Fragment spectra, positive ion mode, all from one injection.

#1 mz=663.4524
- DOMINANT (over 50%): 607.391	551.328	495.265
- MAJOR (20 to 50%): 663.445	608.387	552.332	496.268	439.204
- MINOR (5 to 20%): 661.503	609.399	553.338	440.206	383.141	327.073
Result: Formula C42H63O4P, ion [M+H]+. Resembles Tris(2,4-di-tert-butylphenyl)phosphate (CC(C)(C)c1ccc(OP(=O)(Oc2ccc(C(C)(C)C)cc2C(C)(C)C)Oc2ccc(C(C)(C)C)cc2C(C)(C)C)c(C(C)(C)C)c1) but not peak for peak; possibly an isomer. RT 773 s.
Annotated peaks: 383.141: C22H24O4P+; 439.204: C26H32O4P+; 495.265: C30H40O4P+ (loss of C12H24); 551.328: C34H48O4P+ (loss of C8H16); 607.391: C38H56O4P+ (loss of C4H8); 663.445: precursor

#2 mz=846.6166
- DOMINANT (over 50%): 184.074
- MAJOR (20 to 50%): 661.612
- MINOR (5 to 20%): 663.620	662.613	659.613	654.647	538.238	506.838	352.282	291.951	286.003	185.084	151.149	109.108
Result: Lipid: PS 40:1 (C46H88NO10P, [M+H]+). RT 799 s.
Annotated peaks: 352.282: C21H38NO3+; 654.647: C45H84NO+ (loss of CH5O9P); 661.612: C43H81O4+ (loss of C3H8NO6P)

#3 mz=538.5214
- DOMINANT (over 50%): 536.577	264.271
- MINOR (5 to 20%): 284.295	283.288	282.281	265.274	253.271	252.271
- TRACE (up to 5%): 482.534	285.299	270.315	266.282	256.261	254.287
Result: Cer 18:1;O2/16:0, C34H67NO3, [M+H]+; ceramide by its class-specific fragments. RT 763 s.
Annotated peaks: 256.261: C16H34NO+; 284.295: C18H38NO+

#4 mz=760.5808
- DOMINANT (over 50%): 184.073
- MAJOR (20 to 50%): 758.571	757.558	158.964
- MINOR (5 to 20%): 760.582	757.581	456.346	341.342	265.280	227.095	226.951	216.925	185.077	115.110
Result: Level 3: PC 34:1 | C42H82NO8P | [M+H]+. RT 756 s.
Annotated peaks: 184.073: C5H15NO4P+; 341.342: C22H45O2+; 456.346: C22H51NO6P+; 760.582: precursor

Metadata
Source given for the study: Homo sapiens
Mass spectrometer: maXis
Preparation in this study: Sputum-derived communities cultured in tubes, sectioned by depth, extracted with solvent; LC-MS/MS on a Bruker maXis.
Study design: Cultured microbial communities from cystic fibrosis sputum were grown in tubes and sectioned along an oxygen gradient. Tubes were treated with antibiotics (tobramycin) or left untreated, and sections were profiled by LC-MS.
Run details: treatment: tobramycin; material: sputum culture section
Project: 3D WinCF Tubes
Tags: cystic fibrosis
